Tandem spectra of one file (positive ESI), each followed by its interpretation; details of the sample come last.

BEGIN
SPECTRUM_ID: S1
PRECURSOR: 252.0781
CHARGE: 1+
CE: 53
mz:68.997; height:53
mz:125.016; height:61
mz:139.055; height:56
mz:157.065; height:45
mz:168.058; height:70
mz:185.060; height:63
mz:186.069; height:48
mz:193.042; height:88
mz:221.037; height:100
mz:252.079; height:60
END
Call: Likely formula C13H14ClNO2 ([M+H]+, ion C13H15ClNO2+). Estimated probability 0.95. Elutes at 6.2 min.
Fragment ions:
  252.079: C13H15ClNO2+ (precursor)
  221.037: C12H10ClO2+
  193.042: C11H10ClO+
  186.069: C9H13ClNO+
  185.060: C9H12ClNO+•
  168.058: C9H11ClN+
  157.065: C11H9O+
  139.055: C11H7+
  125.016: C7H6Cl+
  68.997: C3HO2+

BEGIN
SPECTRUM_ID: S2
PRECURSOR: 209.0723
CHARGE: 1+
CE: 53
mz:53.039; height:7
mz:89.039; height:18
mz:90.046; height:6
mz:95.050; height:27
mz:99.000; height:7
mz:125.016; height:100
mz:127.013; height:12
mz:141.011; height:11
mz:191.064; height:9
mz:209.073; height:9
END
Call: The ion is C12H14ClO+. Estimated probability 0.97. Elutes at 6.3 min.
Possible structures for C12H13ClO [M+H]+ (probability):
  6-(2-chlorophenyl)bicyclo[3.1.0]hexan-6-ol, OC1(c2ccccc2Cl)C2CCCC21: 0.05
  (2-chlorophenyl)-cyclopentylmethanone, O=C(c1ccccc1Cl)C1CCCC1: 0.04
  1-(2-chlorophenyl)cyclopentane-1-carbaldehyde, O=CC1(c2ccccc2Cl)CCCC1: 0.04
  2-(2-chlorophenyl)cyclohexan-1-one, O=C1CCCCC1c1ccccc1Cl: 0.03
  none of these: 0.84
Fragment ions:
  209.073: C12H14ClO+ (precursor)
  191.064: C12H12Cl+
  141.011: C7H6ClO+
  125.016: C7H6Cl+
  99.000: C5H4Cl+
  95.050: C6H7O+
  89.039: C7H5+
  53.039: C4H5+

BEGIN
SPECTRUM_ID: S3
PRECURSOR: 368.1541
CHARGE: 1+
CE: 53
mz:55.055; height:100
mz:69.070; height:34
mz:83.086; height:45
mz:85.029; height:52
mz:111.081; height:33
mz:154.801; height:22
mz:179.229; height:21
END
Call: Formula only (level 4): ion C14H26NO10+; adduct uncertain. Elutes at 6.3 min.
Fragment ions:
  111.081: C7H11O+
  85.029: C4H5O2+
  83.086: C6H11+
  69.070: C5H9+
  55.055: C4H7+

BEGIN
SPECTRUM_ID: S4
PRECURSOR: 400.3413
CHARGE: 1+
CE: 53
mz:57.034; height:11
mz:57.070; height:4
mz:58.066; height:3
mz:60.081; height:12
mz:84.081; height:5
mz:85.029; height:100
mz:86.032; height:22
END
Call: The ion is C23H46NO4+. Likely class: Fatty Acyls. Estimated probability 1.00. Elutes at 5.8 min.
Fragment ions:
  85.029: C4H5O2+
  84.081: C5H10N+
  60.081: C3H10N+
  57.034: C3H5O+

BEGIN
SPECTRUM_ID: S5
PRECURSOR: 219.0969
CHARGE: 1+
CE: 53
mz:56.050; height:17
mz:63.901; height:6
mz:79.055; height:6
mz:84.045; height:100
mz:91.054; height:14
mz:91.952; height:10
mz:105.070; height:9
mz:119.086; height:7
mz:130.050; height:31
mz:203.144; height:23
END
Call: Likely formula C8H14N2O5 ([M+H]+, ion C8H15N2O5+). Likely class: Carboxylic acids and derivatives. Estimated probability 0.97. Elutes at 6.0 min.
Possible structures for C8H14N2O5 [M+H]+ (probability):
  Alanine glutamate, CC(N)C(=O)NC(CCC(=O)O)C(=O)O: 0.30
  CC(NC(=O)CCC(N)C(=O)O)C(=O)O: 0.13
  N-lactoylglutamine, CC(O)C(=O)NC(CCC(N)=O)C(=O)O: 0.06
  none of these: 0.51
Fragment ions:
  130.050: C5H8NO3+
  91.054: C7H7+
  84.045: C4H6NO+
  79.055: C6H7+
  56.050: C3H6N+

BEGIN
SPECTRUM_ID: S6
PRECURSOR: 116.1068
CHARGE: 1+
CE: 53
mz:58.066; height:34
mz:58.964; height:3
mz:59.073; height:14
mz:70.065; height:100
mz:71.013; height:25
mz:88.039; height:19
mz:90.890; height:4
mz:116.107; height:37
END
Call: The ion is C6H14NO+. Estimated probability 1.00. Elutes at 6.4 min.
Fragment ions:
  116.107: C6H14NO+ (precursor)
  70.065: C4H8N+
  58.066: C3H8N+

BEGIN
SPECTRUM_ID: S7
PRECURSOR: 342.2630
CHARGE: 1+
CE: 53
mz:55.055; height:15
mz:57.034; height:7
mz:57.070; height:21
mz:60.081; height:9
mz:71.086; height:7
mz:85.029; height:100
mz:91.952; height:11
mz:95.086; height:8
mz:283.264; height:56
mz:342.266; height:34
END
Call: The ion is C19H36NO4+. Estimated probability 1.00. Elutes at 6.2 min.
Fragment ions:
  342.266: C19H36NO4+ (precursor)
  283.264: C18H35O2+
  95.086: C7H11+
  85.029: C4H5O2+
  71.086: C5H11+
  60.081: C3H10N+
  57.070: C4H9+
  57.034: C3H5O+
  55.055: C4H7+

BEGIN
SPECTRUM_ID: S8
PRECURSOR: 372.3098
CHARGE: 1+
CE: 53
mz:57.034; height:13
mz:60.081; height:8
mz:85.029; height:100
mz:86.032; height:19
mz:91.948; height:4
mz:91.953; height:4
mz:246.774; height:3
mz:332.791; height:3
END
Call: The ion is C21H42NO4+. Likely class: Fatty Acyls. Estimated probability 1.00. Elutes at 6.0 min.
Fragment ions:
  85.029: C4H5O2+
  60.081: C3H10N+
  57.034: C3H5O+

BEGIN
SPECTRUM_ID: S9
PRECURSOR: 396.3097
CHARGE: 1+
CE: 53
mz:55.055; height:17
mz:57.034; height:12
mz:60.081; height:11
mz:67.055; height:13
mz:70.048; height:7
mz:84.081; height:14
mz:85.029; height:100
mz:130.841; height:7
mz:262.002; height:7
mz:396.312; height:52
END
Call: The ion is C23H42NO4+. Likely class: Fatty Acyls. Estimated probability 1.00. Elutes at 6.0 min.
Fragment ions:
  396.312: C23H42NO4+ (precursor)
  85.029: C4H5O2+
  84.081: C5H10N+
  67.055: C5H7+
  60.081: C3H10N+
  57.034: C3H5O+
  55.055: C4H7+

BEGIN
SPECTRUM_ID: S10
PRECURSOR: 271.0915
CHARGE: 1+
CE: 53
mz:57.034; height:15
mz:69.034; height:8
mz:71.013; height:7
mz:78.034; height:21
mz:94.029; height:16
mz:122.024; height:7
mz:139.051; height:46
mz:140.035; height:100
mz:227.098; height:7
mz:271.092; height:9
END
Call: Likely formula C11H14N2O6 ([M+H]+, ion C11H15N2O6+). Estimated probability 0.80. Elutes at 6.0 min.
Possible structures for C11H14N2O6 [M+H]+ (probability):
  1 Beta-ribofuranosylpyridin-4-one 3-carboxamide, NC(=O)c1cn(C2OC(CO)C(O)C2O)ccc1=O: 0.13
  NC(=O)c1cccn(C2OC(CO)C(O)C2O)c1=O: 0.06
  none of these: 0.81
Fragment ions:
  271.092: C11H15N2O6+ (precursor)
  140.035: C6H6NO3+
  139.051: C6H7N2O2+
  122.024: C6H4NO2+
  94.029: C5H4NO+
  78.034: C5H4N+
  71.013: C3H3O2+
  69.034: C4H5O+
  57.034: C3H5O+

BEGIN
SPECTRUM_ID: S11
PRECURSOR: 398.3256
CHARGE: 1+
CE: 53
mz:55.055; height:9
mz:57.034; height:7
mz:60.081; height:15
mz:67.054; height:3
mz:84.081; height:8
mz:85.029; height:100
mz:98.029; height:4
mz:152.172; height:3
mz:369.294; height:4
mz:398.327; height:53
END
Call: The ion is C23H44NO4+. Likely class: Fatty Acyls. Estimated probability 1.00. Elutes at 5.8 min.
Fragment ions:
  398.327: C23H44NO4+ (precursor)
  85.029: C4H5O2+
  84.081: C5H10N+
  60.081: C3H10N+
  57.034: C3H5O+
  55.055: C4H7+

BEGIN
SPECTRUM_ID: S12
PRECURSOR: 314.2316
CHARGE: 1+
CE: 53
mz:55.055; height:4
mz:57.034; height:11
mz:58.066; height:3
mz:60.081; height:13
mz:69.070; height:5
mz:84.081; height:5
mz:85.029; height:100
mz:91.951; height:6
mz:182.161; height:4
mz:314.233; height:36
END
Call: The ion is C17H32NO4+. Likely class: Fatty Acyls. Estimated probability 1.00. Elutes at 6.4 min.
Fragment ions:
  314.233: C17H32NO4+ (precursor)
  85.029: C4H5O2+
  84.081: C5H10N+
  69.070: C5H9+
  60.081: C3H10N+
  57.034: C3H5O+
  55.055: C4H7+

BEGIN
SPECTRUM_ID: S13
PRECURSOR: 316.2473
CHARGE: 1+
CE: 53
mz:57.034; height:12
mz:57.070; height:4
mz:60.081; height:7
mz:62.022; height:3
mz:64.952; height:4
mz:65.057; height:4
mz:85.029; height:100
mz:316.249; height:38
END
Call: The ion is C17H34NO4+. Likely class: Fatty Acyls. Estimated probability 1.00. Elutes at 6.3 min.
Fragment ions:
  316.249: C17H34NO4+ (precursor)
  85.029: C4H5O2+
  60.081: C3H10N+
  57.034: C3H5O+

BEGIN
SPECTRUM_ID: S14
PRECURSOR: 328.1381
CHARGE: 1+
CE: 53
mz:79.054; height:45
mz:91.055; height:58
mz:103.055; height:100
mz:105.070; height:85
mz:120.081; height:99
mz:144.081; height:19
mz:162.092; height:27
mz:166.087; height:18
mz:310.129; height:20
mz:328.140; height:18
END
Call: Likely formula C15H21NO7 ([M+H]+, ion C15H22NO7+). Estimated probability 0.99. Elutes at 6.0 min.
Possible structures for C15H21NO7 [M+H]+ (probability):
  O=CC(NC(Cc1ccccc1)C(=O)O)C(O)C(O)C(O)CO: 0.13
  O=C(O)C(Cc1ccccc1)NC1OC(CO)C(O)C(O)C1O (in silico): 0.05
  none of these: 0.82
Fragment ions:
  328.140: C15H22NO7+ (precursor)
  310.129: C15H20NO6+
  166.087: C9H12NO2+
  162.092: C10H12NO+
  144.081: C10H10N+
  120.081: C8H10N+
  105.070: C8H9+
  103.055: C8H7+
  91.055: C7H7+
  79.054: C6H7+

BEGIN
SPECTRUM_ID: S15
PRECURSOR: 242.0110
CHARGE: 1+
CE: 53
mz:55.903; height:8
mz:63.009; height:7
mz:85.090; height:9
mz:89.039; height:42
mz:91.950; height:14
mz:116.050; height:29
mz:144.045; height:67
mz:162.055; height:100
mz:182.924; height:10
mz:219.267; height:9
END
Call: Likely formula C9H7NO5S ([M+H]+, ion C9H8NO5S+). Estimated probability 0.99. Elutes at 5.8 min.
Possible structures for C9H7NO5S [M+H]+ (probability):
  2,8-Quinolinediol 2-sulfate, O=S(=O)(O)Oc1ccc2cccc(O)c2n1: 0.07
  O=S(=O)(O)Oc1cc(O)c2ccccc2n1 (in silico): 0.04
  none of these: 0.89
Fragment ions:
  162.055: C9H8NO2+
  144.045: C9H6NO+
  116.050: C8H6N+
  89.039: C7H5+

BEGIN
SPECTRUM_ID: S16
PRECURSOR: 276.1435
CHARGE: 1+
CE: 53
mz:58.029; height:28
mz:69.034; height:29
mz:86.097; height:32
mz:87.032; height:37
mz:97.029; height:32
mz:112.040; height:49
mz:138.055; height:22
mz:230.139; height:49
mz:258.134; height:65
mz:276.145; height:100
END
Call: The ion is C12H22NO6+. Estimated probability 0.97. Elutes at 6.0 min.
Possible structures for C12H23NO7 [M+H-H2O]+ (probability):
  CC(C)CC(NC(C=O)C(O)C(O)C(O)CO)C(=O)O: 0.13
  none of these: 0.87
Fragment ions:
  276.145: C12H22NO6+ (precursor)
  258.134: C12H20NO5+
  230.139: C11H20NO4+
  138.055: C7H8NO2+
  112.040: C5H6NO2+
  97.029: C5H5O2+
  86.097: C5H12N+
  69.034: C4H5O+
  58.029: C2H4NO+

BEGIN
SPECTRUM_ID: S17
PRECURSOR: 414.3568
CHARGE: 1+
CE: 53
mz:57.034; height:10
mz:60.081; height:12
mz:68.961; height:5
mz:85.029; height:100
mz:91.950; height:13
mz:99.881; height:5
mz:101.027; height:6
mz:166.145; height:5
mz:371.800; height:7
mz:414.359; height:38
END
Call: The ion is C24H48NO4+. Likely class: Fatty Acyls. Estimated probability 0.99. Elutes at 5.9 min.
Fragment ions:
  414.359: C24H48NO4+ (precursor)
  85.029: C4H5O2+
  60.081: C3H10N+
  57.034: C3H5O+

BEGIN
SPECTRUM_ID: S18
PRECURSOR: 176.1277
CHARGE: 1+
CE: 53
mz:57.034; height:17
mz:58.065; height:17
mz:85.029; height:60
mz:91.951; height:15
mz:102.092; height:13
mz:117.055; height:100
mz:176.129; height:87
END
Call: Likely formula C8H18NO3 ([M]+, ion C8H18NO3+). Estimated probability 0.79. Elutes at 6.2 min.
Possible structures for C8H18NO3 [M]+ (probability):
  [(2R)-2-hydroxy-4-methoxy-4-oxobutyl]-trimethylazanium, COC(=O)CC(O)C[N+](C)(C)C: 0.49
  none of these: 0.51
Fragment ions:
  176.129: C8H18NO3+ (precursor)
  117.055: C5H9O3+
  102.092: C5H12NO+
  85.029: C4H5O2+
  58.065: C3H8N+
  57.034: C3H5O+

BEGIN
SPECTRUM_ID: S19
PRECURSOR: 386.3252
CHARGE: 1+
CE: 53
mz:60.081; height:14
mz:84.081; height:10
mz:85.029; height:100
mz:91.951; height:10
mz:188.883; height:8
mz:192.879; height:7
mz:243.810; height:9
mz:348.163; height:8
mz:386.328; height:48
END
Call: The ion is C22H44NO4+. Estimated probability 0.99. Elutes at 6.0 min.
Fragment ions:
  386.328: C22H44NO4+ (precursor)
  85.029: C4H5O2+
  84.081: C5H10N+
  60.081: C3H10N+

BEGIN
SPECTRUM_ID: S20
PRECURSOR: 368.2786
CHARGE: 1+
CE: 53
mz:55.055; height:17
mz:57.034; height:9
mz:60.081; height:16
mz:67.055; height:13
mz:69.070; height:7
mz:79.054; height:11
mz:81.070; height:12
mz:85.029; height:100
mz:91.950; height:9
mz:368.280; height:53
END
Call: The ion is C21H38NO4+. Estimated probability 1.00. Elutes at 6.0 min.
Fragment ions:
  368.280: C21H38NO4+ (precursor)
  85.029: C4H5O2+
  81.070: C6H9+
  79.054: C6H7+
  69.070: C5H9+
  67.055: C5H7+
  60.081: C3H10N+
  57.034: C3H5O+
  55.055: C4H7+

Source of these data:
Sample origin: Rattus norvegicus
MS platform: Thermo Q Exactive Orbitrap
Study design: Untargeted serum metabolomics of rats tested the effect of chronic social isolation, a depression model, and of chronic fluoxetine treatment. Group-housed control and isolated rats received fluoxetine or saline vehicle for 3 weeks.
Sample: dose: 15 mg/kg/day; material: serum; time: 3 weeks treatment; treatment: fluoxetine; health: control (group housed)
Title: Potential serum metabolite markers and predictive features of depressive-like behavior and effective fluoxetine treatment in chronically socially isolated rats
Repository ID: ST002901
